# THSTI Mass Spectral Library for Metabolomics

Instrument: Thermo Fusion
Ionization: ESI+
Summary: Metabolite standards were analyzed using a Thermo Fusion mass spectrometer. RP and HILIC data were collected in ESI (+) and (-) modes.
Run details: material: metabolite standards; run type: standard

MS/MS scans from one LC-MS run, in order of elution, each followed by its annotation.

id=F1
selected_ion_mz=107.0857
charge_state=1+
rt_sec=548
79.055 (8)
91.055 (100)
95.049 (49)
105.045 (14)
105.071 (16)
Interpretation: Composition C8H11+; not identified further. Estimated probability 0.99.
Ranked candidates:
- 0.22 O-Xylene, Cc1ccccc1C as [M+H]+
- 0.08 5,6-dimethylcyclohexa-2,4-dien-1-ol, CC1=CC=CC(O)C1C as [M+H-H2O]+
- 0.06 Cc1cccc(C)c1 as [M+H]+
- 0.06 2,5-dimethylcyclohexa-2,4-dien-1-ol, CC1=CC=C(C)C(O)C1 as [M+H-H2O]+
- 0.04 P-Xylene, Cc1ccc(C)cc1 as [M+H]+
- 0.54 something else
Peak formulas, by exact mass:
- 79.055 C6H7+ (loss of C2H4)
- 91.055 C7H7+ (loss of CH4)

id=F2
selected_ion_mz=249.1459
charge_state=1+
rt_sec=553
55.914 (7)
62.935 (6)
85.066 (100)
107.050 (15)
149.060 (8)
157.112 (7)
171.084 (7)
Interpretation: Composition C13H22NaO3+; not identified further. Another ion of the same compound would help confirm this. Estimated probability 0.97.
Peak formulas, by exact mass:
- 85.066 C5H9O+
- 107.050 C7H7O+

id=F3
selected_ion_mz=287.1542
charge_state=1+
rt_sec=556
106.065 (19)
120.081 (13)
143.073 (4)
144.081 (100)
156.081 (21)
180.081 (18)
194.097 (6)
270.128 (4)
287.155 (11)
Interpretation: Composition C20H19N2+; not identified further. Estimated probability 0.95.
Peak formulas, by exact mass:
- 106.065 C7H8N+
- 120.081 C8H10N+
- 144.081 C10H10N+
- 156.081 C11H10N+
- 180.081 C13H10N+
- 194.097 C14H12N+ (loss of C6H7N)
- 270.128 C20H16N+ (loss of NH3)
- 287.155 C20H19N2+ (precursor)

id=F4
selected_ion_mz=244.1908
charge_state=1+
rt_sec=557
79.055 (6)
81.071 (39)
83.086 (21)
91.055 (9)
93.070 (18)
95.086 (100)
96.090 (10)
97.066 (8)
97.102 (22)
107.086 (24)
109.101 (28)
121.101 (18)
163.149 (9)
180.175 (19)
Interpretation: C13H26NO3+; most likely C13H25NO3 as [M+H]+. No structure assigned. Estimated probability 0.99.
Ranked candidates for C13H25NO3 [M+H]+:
- 0.13 13-amino-13-oxotridecanoic acid, NC(=O)CCCCCCCCCCCC(=O)O (in silico)
- 0.87 something else
Peak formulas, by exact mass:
- 79.055 C6H7+
- 81.071 C6H9+
- 83.086 C6H11+
- 91.055 C7H7+
- 93.070 C7H9+
- 95.086 C7H11+
- 97.066 C6H9O+
- 97.102 C7H13+
- 107.086 C8H11+
- 109.101 C8H13+
- 121.101 C9H13+
- 163.149 C12H19+ (loss of CH7NO3)
- 180.175 C12H22N+ (loss of CH2O2 + H2O)

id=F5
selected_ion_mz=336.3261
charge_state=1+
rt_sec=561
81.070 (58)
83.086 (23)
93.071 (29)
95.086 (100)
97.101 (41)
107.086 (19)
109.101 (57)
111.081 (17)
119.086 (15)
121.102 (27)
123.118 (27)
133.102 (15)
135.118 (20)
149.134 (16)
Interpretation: C22H42NO+; most likely C22H41NO as [M+H]+. No structure assigned. Estimated probability 0.93.
Peak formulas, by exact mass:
- 81.070 C6H9+
- 83.086 C6H11+
- 93.071 C7H9+
- 95.086 C7H11+
- 97.101 C7H13+
- 107.086 C8H11+
- 109.101 C8H13+
- 111.081 C7H11O+
- 119.086 C9H11+
- 121.102 C9H13+
- 123.118 C9H15+
- 133.102 C10H13+
- 135.118 C10H15+
- 149.134 C11H17+

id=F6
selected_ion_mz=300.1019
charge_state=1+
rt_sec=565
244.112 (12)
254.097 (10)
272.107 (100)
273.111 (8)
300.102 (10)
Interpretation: C20H14NO2+; most likely C20H13NO2 as [M+H]+. No structure assigned. Estimated probability 0.73.
Peak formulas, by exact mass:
- 244.112 C18H14N+ (loss of C2O2)
- 254.097 C19H12N+ (loss of CH2O2)
- 272.107 C19H14NO+ (loss of CO)
- 300.102 C20H14NO2+ (precursor)

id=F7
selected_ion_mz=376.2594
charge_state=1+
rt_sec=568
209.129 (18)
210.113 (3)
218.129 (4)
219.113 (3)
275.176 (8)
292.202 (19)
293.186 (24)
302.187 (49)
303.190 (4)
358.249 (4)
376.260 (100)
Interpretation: Composition C21H34N3O3+; not identified further. Estimated probability 0.94.
Peak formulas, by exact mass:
- 209.129 C11H17N2O2+
- 210.113 C11H16NO3+
- 218.129 C12H16N3O+
- 219.113 C12H15N2O2+
- 275.176 C16H23N2O2+
- 292.202 C16H26N3O2+ (loss of C5H8O)
- 293.186 C16H25N2O3+ (loss of C5H9N)
- 302.187 C17H24N3O2+ (loss of C4H10O)
- 358.249 C21H32N3O2+ (loss of H2O)
- 376.260 C21H34N3O3+ (precursor)

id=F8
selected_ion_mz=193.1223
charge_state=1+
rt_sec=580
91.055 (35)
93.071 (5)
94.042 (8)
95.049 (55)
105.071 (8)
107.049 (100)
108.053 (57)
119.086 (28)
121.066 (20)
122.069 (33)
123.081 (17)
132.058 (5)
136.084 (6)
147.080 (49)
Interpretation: Composition C12H17O2+; not identified further. Estimated probability 1.00.
Peak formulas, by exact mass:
- 91.055 C7H7+
- 93.071 C7H9+
- 95.049 C6H7O+ (loss of C6H10O)
- 105.071 C8H9+ (loss of C4H8O2)
- 107.049 C7H7O+ (loss of C5H10O)
- 119.086 C9H11+ (loss of C3H6O2)
- 121.066 C8H9O+ (loss of C4H8O)
- 123.081 C8H11O+ (loss of C4H6O)
- 147.080 C10H11O+ (loss of C2H6O)

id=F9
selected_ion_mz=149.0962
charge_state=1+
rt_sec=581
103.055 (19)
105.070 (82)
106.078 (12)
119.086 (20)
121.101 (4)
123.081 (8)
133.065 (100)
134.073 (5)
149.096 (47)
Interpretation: Composition C10H13O+; not identified further. Estimated probability 1.00.
Peak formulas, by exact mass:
- 103.055 C8H7+ (loss of C2H6O)
- 105.070 C8H9+ (loss of C2H4O)
- 106.078 C8H10+•
- 119.086 C9H11+ (loss of CH2O)
- 121.101 C9H13+ (loss of CO)
- 123.081 C8H11O+ (loss of C2H2)
- 133.065 C9H9O+ (loss of CH4)
- 149.096 C10H13O+ (precursor)

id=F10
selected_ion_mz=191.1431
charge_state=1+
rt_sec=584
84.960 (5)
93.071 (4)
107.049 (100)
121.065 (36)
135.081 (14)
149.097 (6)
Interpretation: Composition C13H19O+; not identified further. Estimated probability 1.00.
Peak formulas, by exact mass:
- 93.071 C7H9+ (loss of C6H10O)
- 107.049 C7H7O+ (loss of C6H12)
- 121.065 C8H9O+ (loss of C5H10)
- 135.081 C9H11O+ (loss of C4H8)
- 149.097 C10H13O+ (loss of C3H6)

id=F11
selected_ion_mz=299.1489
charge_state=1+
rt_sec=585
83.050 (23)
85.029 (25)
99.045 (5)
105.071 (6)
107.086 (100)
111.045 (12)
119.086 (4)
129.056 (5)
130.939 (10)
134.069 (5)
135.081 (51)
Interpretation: C15H23O6+; most likely C15H22O6 as [M+H]+. No structure assigned. Estimated probability 0.94.
Ranked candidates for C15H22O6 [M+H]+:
- 0.08 Cc1ccc(C2OCC(O)C(C(O)C(O)CO)O2)cc1C
- 0.08 Cc1ccc(C2OC(CO)C(O)C(C(O)CO)O2)cc1C
- 0.06 Cc1ccc(C2OCC(O)C(C(O)C(O)CO)O2)c(C)c1
- 0.78 something else
Peak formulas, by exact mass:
- 83.050 C5H7O+
- 85.029 C4H5O2+
- 99.045 C5H7O2+
- 105.071 C8H9+
- 107.086 C8H11+
- 111.045 C6H7O2+
- 119.086 C9H11+
- 129.056 C6H9O3+
- 135.081 C9H11O+

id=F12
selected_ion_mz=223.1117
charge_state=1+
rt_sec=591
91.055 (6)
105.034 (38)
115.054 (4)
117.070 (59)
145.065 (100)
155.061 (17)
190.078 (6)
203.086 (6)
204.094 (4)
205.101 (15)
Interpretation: C16H15O+; most likely C16H14O as [M+H]+. No structure assigned. Estimated probability 0.88.
Ranked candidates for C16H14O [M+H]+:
- 0.27 Dypnone, CC(=CC(=O)c1ccccc1)c1ccccc1
- 0.04 2-methyl-1,3-diphenylprop-2-en-1-one, CC(=Cc1ccccc1)C(=O)c1ccccc1
- 0.69 something else
Peak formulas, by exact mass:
- 91.055 C7H7+
- 105.034 C7H5O+
- 115.054 C9H7+
- 117.070 C9H9+
- 145.065 C10H9O+ (loss of C6H6)
- 205.101 C16H13+ (loss of H2O)

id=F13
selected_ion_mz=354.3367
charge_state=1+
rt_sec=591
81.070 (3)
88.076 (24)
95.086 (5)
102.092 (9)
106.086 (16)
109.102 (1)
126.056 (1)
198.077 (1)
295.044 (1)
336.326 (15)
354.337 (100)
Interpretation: Composition C22H44NO2+; not identified further. Estimated probability 1.00.
Ranked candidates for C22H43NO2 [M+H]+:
- 0.24 CCCCCC=CCC=CCCCCCCCCN(CCO)CCO
- 0.76 something else
Peak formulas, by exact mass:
- 81.070 C6H9+
- 88.076 C4H10NO+
- 95.086 C7H11+
- 102.092 C5H12NO+
- 106.086 C4H12NO2+
- 109.102 C8H13+
- 336.326 C22H42NO+ (loss of H2O)
- 354.337 C22H44NO2+ (precursor)

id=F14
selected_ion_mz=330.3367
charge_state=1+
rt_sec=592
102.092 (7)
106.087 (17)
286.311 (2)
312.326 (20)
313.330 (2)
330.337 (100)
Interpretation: Composition C20H44NO2+; not identified further. Likely class: Fatty Acyls. Estimated probability 1.00.
Peak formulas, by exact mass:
- 286.311 C18H40NO+ (loss of C2H4O)
- 312.326 C20H42NO+ (loss of H2O)
- 330.337 C20H44NO2+ (precursor)

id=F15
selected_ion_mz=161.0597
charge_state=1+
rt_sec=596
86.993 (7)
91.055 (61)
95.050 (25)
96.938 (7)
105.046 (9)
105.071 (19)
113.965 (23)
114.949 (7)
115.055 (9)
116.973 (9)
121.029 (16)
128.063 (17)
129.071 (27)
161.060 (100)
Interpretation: Composition C10H9O2+; not identified further. Estimated probability 1.00.
Peak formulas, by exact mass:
- 91.055 C7H7+ (loss of C3H2O2)
- 95.050 C6H7O+ (loss of C4H2O)
- 105.071 C8H9+ (loss of C2O2)
- 115.055 C9H7+ (loss of CH2O2)
- 121.029 C7H5O2+ (loss of C3H4)
- 161.060 C10H9O2+ (precursor)

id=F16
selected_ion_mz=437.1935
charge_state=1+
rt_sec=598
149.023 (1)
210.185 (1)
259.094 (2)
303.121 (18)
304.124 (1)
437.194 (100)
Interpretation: C24H30NaO6+; most likely C24H30O6 as [M+Na]+. No structure assigned. Estimated probability 0.97.
Ranked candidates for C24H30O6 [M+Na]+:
- 0.23 Dimethyldibenzylidene sorbitol, Cc1ccc(C2OC3COC(c4ccc(C)c(C)c4)OC3C(C(O)CO)O2)cc1C
- 0.05 CCc1ccc(C2OC3COC(c4ccc(CC)cc4)OC3C(C(O)CO)O2)cc1
- 0.05 Cc1ccc(C2OC3COC(c4ccc(C)cc4C)OC3C(C(O)CO)O2)c(C)c1
- 0.04 Cc1ccc(C2OCC(C3OC(c4ccc(C)c(C)c4)OC3C(O)CO)O2)cc1C
- 0.63 something else
Peak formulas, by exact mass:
- 149.023 C8H5O3+
- 259.094 C13H16NaO4+
- 303.121 C15H20NaO5+
- 437.194 C24H30NaO6+ (precursor)

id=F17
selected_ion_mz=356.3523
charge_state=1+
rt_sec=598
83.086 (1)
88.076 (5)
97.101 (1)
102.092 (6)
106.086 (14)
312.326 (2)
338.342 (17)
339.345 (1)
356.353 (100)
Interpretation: Composition C22H46NO2+; not identified further. Estimated probability 1.00.
Ranked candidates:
- 0.49 n-oleyldiethanolamine, CCCCCCCCC=CCCCCCCCCN(CCO)CCO as [M+H]+
- 0.14 16-cyclohexylhexadecanoic acid, O=C(O)CCCCCCCCCCCCCCCC1CCCCC1 as [M+NH4]+
- 0.37 something else
Peak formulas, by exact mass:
- 83.086 C6H11+
- 88.076 C4H10NO+
- 97.101 C7H13+
- 102.092 C5H12NO+
- 106.086 C4H12NO2+
- 312.326 C20H42NO+ (loss of C2H4O)
- 338.342 C22H44NO+ (loss of H2O)
- 356.353 C22H46NO2+ (precursor)

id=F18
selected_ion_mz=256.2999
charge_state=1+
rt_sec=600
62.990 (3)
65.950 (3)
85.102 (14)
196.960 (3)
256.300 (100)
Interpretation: Composition C17H38N+; not identified further. Estimated probability 0.99.
Peak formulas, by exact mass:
- 85.102 C6H13+
- 256.300 C17H38N+ (precursor)

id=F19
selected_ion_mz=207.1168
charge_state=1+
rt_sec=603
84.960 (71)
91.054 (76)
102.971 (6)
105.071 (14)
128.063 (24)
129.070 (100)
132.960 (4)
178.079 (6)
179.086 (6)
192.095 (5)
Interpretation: Composition C16H15+; not identified further. Estimated probability 1.00.
Peak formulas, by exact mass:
- 91.054 C7H7+
- 105.071 C8H9+
- 128.063 C10H8+•
- 129.070 C10H9+ (loss of C6H6)
- 179.086 C14H11+ (loss of C2H4)

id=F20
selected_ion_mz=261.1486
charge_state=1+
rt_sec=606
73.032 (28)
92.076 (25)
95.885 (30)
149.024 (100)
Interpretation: Composition C16H21O3+; not identified further. Likely class: Benzene and substituted derivatives. Estimated probability 0.95.
Ranked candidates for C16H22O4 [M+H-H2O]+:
- 0.30 Dibutyl phthalate, CCCCOC(=O)c1ccccc1C(=O)OCCCC
- 0.70 something else
Peak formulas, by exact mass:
- 149.024 C8H5O3+

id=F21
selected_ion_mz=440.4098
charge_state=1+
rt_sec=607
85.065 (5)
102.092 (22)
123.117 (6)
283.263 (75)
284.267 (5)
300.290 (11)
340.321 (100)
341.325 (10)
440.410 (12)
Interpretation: C27H54NO3+; most likely C27H53NO3 as [M+H]+. No structure assigned. Estimated probability 0.97.
Ranked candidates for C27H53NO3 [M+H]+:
- 0.20 CCCCCCCCCCCCCCCC(=O)OCCN1C(C)(C)CC(O)CC1(C)C (in silico)
- 0.80 something else
Peak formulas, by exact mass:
- 85.065 C5H9O+
- 102.092 C5H12NO+
- 123.117 C9H15+
- 283.263 C18H35O2+
- 300.290 C18H38NO2+
- 340.321 C21H42NO2+
- 440.410 C27H54NO3+ (precursor)

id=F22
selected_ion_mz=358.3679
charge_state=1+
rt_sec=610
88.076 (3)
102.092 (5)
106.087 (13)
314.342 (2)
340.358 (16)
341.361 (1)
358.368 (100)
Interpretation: Composition C22H48NO2+; not identified further. Estimated probability 1.00.
Peak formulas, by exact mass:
- 314.342 C20H44NO+ (loss of C2H4O)
- 340.358 C22H46NO+ (loss of H2O)
- 358.368 C22H48NO2+ (precursor)

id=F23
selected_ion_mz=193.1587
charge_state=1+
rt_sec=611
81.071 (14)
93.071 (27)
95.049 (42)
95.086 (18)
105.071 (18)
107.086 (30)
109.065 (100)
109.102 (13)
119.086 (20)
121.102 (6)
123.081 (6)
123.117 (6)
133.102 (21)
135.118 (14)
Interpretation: Composition C13H21O+; not identified further. Estimated probability 1.00.
Ranked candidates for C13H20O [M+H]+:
- 0.39 Ionone, CC(=O)C=CC1C(C)=CCCC1(C)C
- 0.10 pseudoionone, CC(=O)C=CC=C(C)CCC=C(C)C
- 0.04 7-methyl-4-propan-2-yl-1,3,3a,4,5,7a-hexahydroinden-2-one, CC1=CCC(C(C)C)C2CC(=O)CC12
- 0.47 something else
Peak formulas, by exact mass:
- 81.071 C6H9+
- 93.071 C7H9+
- 95.049 C6H7O+ (loss of C7H14)
- 95.086 C7H11+ (loss of C6H10O)
- 105.071 C8H9+ (loss of C5H12O)
- 107.086 C8H11+ (loss of C5H10O)
- 109.065 C7H9O+ (loss of C6H12)
- 109.102 C8H13+ (loss of C5H8O)
- 119.086 C9H11+ (loss of C4H10O)
- 121.102 C9H13+ (loss of C4H8O)
- 123.081 C8H11O+ (loss of C5H10)
- 123.117 C9H15+ (loss of C4H6O)
- 133.102 C10H13+ (loss of C3H8O)
- 135.118 C10H15+ (loss of C3H6O)

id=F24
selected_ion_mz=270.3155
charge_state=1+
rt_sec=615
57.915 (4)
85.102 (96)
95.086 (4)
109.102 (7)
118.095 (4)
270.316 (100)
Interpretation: Composition C18H40N+; not identified further. Estimated probability 1.00.
Peak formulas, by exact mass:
- 85.102 C6H13+
- 270.316 C18H40N+ (precursor)

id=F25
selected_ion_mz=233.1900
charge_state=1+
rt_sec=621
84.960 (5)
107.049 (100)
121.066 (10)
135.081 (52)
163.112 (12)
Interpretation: Composition C16H25O+; not identified further. Estimated probability 1.00.
Peak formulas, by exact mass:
- 107.049 C7H7O+
- 121.066 C8H9O+
- 135.081 C9H11O+ (loss of C7H14)
- 163.112 C11H15O+ (loss of C5H10)

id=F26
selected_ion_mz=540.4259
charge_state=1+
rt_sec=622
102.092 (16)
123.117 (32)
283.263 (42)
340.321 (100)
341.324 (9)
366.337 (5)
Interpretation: Composition C31H58NO6+; not identified further. Estimated probability 0.96.
Peak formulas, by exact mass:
- 102.092 C5H12NO+
- 123.117 C9H15+
- 283.263 C18H35O2+
- 340.321 C21H42NO2+
- 366.337 C23H44NO2+

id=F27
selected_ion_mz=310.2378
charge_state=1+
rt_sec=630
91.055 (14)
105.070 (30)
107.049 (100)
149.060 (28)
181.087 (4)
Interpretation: Composition C18H32NO3+; not identified further. Estimated probability 0.99.
Peak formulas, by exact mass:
- 91.055 C7H7+
- 105.070 C8H9+
- 107.049 C7H7O+
- 149.060 C9H9O2+
- 181.087 C10H13O3+

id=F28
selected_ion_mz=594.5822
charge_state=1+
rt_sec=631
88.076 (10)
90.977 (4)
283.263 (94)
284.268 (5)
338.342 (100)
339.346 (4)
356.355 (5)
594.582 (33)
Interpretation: Composition C38H76NO3+; not identified further. Estimated probability 0.98.
Peak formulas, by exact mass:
- 88.076 C4H10NO+
- 283.263 C18H35O2+
- 338.342 C22H44NO+
- 594.582 C38H76NO3+ (precursor)

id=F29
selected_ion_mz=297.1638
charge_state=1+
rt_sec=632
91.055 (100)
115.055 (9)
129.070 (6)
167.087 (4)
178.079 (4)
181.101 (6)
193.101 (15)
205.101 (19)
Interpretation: Composition C23H21+; not identified further. Estimated probability 0.94.
Peak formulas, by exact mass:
- 91.055 C7H7+
- 115.055 C9H7+
- 129.070 C10H9+
- 181.101 C14H13+
- 193.101 C15H13+
- 205.101 C16H13+ (loss of C7H8)

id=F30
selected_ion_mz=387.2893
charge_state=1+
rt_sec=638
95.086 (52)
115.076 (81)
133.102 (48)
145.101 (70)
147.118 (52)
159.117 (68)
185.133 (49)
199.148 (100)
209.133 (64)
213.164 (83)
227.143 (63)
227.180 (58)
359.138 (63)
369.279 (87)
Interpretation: Composition C25H39O3+; not identified further. Estimated probability 1.00.
Peak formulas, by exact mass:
- 95.086 C7H11+
- 115.076 C6H11O2+
- 133.102 C10H13+
- 145.101 C11H13+
- 147.118 C11H15+
- 159.117 C12H15+
- 185.133 C14H17+
- 199.148 C15H19+
- 209.133 C16H17+
- 213.164 C16H21+
- 227.143 C16H19O+
- 227.180 C17H23+
- 369.279 C25H37O2+ (loss of H2O)
